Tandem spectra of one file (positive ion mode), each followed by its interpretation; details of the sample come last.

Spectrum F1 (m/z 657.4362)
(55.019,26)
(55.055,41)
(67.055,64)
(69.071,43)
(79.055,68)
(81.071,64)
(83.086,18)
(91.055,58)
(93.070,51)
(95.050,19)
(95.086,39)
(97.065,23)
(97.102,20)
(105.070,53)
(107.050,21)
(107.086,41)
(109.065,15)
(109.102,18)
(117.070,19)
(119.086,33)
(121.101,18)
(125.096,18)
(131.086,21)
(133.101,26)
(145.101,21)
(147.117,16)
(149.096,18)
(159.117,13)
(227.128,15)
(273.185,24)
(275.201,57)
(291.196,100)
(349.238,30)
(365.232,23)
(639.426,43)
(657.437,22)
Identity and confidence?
Ion formula C39H61O8+; adduct and structure open. Collision energy 27.5.
Peak assignments: 657.437 C39H61O8+ (precursor) | 639.426 C39H59O7+ (loss of H2O) | 365.232 C21H33O5+ | 349.238 C21H33O4+ | 291.196 C18H27O3+ | 275.201 C18H27O2+ | 273.185 C18H25O2+ | 227.128 C12H19O4+ | 159.117 C12H15+ | 149.096 C10H13O+ | 147.117 C11H15+ | 145.101 C11H13+ | 133.101 C10H13+ | 131.086 C10H11+ | 125.096 C8H13O+ | 121.101 C9H13+ | 119.086 C9H11+ | 117.070 C9H9+ | 109.102 C8H13+ | 109.065 C7H9O+ | 107.086 C8H11+ | 107.050 C7H7O+ | 105.070 C8H9+ | 97.102 C7H13+ | 97.065 C6H9O+ | 95.086 C7H11+ | 95.050 C6H7O+ | 93.070 C7H9+ | 91.055 C7H7+ | 83.086 C6H11+ | 81.071 C6H9+ | 79.055 C6H7+ | 69.071 C5H9+ | 67.055 C5H7+ | 55.055 C4H7+ | 55.019 C3H3O+

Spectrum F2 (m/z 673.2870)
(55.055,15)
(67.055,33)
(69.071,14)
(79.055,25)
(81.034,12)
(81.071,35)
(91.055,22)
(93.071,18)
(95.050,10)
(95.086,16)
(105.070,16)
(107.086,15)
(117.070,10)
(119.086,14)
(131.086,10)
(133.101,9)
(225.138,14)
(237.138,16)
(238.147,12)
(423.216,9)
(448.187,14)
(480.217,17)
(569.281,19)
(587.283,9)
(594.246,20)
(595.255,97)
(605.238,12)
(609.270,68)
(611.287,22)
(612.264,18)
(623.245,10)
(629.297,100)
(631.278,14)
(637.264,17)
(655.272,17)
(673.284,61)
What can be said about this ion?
C36H41N4O9+; most likely C36H40N4O9 as [M+H]+. No structure assigned. Class: Tetrapyrroles and derivatives. Collision energy 27.5.
Peak assignments: 673.284 C36H41N4O9+ (precursor) | 631.278 C34H39N4O8+ (loss of C2H2O) | 629.297 C35H41N4O7+ (loss of CO2) | 611.287 C35H39N4O6+ (loss of CH2O3) | 609.270 C35H37N4O6+ (loss of CH2O2 + H2O) | 605.238 C32H35N3O9+• | 595.255 C34H35N4O6+ (loss of C2H6O3) | 594.246 C31H36N3O9+ (loss of C5H5N) | 480.217 C31H30NO4+ (loss of C5H11N3O5) | 448.187 C25H26N3O5+ | 238.147 C16H18N2+• | 237.138 C16H17N2+ | 225.138 C15H17N2+ | 133.101 C10H13+ | 131.086 C10H11+ | 119.086 C9H11+ | 117.070 C9H9+ | 107.086 C8H11+ | 105.070 C8H9+ | 95.086 C7H11+ | 95.050 C6H7O+ | 93.071 C7H9+ | 91.055 C7H7+ | 81.071 C6H9+ | 81.034 C5H5O+ | 79.055 C6H7+ | 69.071 C5H9+ | 67.055 C5H7+ | 55.055 C4H7+

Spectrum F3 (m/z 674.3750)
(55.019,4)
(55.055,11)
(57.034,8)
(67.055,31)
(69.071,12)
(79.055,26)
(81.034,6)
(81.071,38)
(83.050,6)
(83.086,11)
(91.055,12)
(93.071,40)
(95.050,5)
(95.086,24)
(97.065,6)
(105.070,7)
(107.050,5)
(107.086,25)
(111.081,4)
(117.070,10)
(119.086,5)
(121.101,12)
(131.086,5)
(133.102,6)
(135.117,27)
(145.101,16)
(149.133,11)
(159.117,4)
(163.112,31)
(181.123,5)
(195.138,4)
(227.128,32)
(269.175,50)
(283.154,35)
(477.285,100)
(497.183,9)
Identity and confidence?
C33H56NO13+; most likely C33H52O13 as [M+NH4]+. No structure assigned. Collision energy 27.5.
Peak assignments: 477.285 C27H41O7+ (loss of C6H15NO6) | 283.154 C15H23O5+ | 269.175 C15H25O4+ | 227.128 C12H19O4+ | 195.138 C12H19O2+ | 181.123 C11H17O2+ | 163.112 C11H15O+ | 159.117 C12H15+ | 149.133 C11H17+ | 145.101 C11H13+ | 135.117 C10H15+ | 133.102 C10H13+ | 131.086 C10H11+ | 121.101 C9H13+ | 119.086 C9H11+ | 117.070 C9H9+ | 107.086 C8H11+ | 107.050 C7H7O+ | 105.070 C8H9+ | 97.065 C6H9O+ | 95.086 C7H11+ | 95.050 C6H7O+ | 93.071 C7H9+ | 91.055 C7H7+ | 83.086 C6H11+ | 83.050 C5H7O+ | 81.071 C6H9+ | 81.034 C5H5O+ | 79.055 C6H7+ | 69.071 C5H9+ | 67.055 C5H7+ | 57.034 C3H5O+ | 55.055 C4H7+

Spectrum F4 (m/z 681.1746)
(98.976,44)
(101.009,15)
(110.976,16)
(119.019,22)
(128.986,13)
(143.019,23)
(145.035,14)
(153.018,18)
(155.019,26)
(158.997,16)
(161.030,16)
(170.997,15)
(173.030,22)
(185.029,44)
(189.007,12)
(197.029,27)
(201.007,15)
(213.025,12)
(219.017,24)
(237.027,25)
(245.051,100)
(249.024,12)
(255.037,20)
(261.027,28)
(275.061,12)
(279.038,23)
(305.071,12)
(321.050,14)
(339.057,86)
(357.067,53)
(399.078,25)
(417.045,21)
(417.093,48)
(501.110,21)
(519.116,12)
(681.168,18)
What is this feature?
Not annotated. Collision energy 27.5.

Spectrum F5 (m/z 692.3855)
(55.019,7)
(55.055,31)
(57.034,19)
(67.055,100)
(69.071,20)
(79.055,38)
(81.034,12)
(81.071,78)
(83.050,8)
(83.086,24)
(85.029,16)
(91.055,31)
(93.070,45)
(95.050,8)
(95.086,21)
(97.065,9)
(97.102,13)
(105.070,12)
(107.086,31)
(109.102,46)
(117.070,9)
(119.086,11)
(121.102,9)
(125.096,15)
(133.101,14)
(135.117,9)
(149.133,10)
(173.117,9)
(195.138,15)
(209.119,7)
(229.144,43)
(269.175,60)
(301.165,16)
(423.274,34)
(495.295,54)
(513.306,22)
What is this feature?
C33H58NO14+; most likely C33H54O14 as [M+NH4]+. No structure assigned. Collision energy 27.5.
Peak assignments: 513.306 C27H45O9+ (loss of C6H13NO5) | 495.295 C27H43O8+ (loss of C6H15NO6) | 423.274 C24H39O6+ | 301.165 C15H25O6+ | 269.175 C15H25O4+ | 229.144 C12H21O4+ | 195.138 C12H19O2+ | 173.117 C9H17O3+ | 149.133 C11H17+ | 135.117 C10H15+ | 133.101 C10H13+ | 125.096 C8H13O+ | 121.102 C9H13+ | 119.086 C9H11+ | 117.070 C9H9+ | 109.102 C8H13+ | 107.086 C8H11+ | 105.070 C8H9+ | 97.102 C7H13+ | 97.065 C6H9O+ | 95.086 C7H11+ | 95.050 C6H7O+ | 93.070 C7H9+ | 91.055 C7H7+ | 85.029 C4H5O2+ | 83.086 C6H11+ | 83.050 C5H7O+ | 81.071 C6H9+ | 81.034 C5H5O+ | 79.055 C6H7+ | 69.071 C5H9+ | 67.055 C5H7+ | 57.034 C3H5O+ | 55.055 C4H7+ | 55.019 C3H3O+

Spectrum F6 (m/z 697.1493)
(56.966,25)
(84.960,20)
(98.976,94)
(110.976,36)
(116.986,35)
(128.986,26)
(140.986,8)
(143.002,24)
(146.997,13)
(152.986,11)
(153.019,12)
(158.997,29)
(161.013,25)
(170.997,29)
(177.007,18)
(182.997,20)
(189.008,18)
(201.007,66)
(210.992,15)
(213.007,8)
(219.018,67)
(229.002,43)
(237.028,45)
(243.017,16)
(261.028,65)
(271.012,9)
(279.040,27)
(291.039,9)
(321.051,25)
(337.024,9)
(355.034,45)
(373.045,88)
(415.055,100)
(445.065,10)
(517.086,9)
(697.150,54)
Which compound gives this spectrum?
No confident match or formula. Collision energy 27.5.

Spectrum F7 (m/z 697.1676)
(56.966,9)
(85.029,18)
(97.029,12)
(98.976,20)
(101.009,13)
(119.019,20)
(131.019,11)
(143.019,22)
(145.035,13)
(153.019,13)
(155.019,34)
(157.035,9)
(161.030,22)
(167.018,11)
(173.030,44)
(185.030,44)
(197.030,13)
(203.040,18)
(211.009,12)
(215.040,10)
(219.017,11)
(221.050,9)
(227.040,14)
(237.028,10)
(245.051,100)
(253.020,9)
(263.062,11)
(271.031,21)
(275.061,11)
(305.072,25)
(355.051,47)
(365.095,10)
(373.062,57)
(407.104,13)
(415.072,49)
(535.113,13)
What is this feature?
No annotation. Collision energy 27.5.

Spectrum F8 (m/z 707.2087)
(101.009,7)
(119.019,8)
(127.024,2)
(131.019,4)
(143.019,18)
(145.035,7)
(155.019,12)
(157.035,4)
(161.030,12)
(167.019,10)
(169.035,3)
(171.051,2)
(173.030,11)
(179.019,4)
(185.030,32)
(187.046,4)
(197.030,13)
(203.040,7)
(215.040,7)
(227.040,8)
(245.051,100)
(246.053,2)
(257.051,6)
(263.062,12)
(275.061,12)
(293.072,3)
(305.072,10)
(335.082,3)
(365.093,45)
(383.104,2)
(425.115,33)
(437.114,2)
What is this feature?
No confident match or formula. Collision energy 27.5.

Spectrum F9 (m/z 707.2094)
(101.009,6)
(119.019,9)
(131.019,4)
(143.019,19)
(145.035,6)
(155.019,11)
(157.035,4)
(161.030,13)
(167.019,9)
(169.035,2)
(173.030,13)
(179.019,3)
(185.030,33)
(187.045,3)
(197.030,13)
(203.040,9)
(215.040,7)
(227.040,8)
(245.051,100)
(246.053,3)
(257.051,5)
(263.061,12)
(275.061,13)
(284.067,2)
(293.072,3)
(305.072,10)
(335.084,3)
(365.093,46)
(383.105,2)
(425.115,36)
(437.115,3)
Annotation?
No annotation. Collision energy 27.5.

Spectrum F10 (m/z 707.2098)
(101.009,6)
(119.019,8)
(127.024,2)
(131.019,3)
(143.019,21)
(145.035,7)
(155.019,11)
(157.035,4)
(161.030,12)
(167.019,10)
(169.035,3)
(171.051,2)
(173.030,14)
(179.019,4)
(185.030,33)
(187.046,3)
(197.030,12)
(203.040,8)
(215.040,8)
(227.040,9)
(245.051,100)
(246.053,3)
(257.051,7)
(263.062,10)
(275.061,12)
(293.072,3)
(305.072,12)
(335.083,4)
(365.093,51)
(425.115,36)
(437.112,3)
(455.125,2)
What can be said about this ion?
Unassigned. Collision energy 27.5.

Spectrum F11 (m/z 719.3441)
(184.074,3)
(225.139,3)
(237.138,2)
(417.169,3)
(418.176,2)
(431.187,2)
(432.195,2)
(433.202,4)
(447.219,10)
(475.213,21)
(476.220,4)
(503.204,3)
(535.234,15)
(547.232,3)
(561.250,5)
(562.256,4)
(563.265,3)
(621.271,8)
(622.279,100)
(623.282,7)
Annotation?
Unknown. Collision energy 27.5.

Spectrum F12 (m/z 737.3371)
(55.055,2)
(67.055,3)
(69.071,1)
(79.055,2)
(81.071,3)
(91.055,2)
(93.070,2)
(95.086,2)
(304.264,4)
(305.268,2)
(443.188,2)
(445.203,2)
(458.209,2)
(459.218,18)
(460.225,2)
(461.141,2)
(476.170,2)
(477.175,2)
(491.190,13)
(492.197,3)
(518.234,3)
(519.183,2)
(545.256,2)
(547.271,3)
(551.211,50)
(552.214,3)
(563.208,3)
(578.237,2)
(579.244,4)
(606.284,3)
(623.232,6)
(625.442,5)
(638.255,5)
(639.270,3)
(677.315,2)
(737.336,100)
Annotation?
Unassigned. Collision energy 27.5.

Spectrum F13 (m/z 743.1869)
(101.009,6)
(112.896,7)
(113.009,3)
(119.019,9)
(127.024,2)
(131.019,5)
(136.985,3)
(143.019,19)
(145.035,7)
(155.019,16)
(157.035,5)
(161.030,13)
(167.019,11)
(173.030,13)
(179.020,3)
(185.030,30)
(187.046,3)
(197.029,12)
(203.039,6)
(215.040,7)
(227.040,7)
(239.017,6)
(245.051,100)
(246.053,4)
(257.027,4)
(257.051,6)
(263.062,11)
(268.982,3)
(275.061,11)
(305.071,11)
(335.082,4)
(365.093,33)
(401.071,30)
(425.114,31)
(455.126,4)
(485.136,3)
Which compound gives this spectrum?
Unassigned. Collision energy 27.5.

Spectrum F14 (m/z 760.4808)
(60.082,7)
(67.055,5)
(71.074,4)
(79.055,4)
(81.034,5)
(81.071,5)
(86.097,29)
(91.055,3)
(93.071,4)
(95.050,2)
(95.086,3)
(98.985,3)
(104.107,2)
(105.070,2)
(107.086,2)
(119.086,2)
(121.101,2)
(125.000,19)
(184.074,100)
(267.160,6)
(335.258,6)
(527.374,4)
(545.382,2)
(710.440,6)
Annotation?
Not annotated. Collision energy 27.5.

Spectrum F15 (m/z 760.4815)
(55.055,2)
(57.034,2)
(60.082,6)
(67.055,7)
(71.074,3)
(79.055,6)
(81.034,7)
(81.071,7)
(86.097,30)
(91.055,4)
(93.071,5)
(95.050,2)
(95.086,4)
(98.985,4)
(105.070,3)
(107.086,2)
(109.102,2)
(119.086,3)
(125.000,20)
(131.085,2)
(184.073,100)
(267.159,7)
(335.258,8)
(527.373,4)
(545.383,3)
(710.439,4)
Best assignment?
Unknown. Collision energy 27.5.

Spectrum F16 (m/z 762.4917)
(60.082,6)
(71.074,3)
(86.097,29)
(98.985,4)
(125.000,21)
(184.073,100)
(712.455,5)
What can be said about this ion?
Unassigned. Collision energy 27.5.

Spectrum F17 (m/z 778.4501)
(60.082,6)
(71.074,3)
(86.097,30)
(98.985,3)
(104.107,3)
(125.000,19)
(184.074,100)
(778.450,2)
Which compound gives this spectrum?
Unknown. Collision energy 27.5.

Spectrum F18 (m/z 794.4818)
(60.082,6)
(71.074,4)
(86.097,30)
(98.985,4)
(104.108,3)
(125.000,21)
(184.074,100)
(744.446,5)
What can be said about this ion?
Unassigned. Collision energy 27.5.

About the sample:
Organism listed for the study: Toxicodendron succedaneum
Instrument: Q Exactive
Study: Reference metabolome of Toxicodendron succedaneum, several tissues, redundant spectra removed
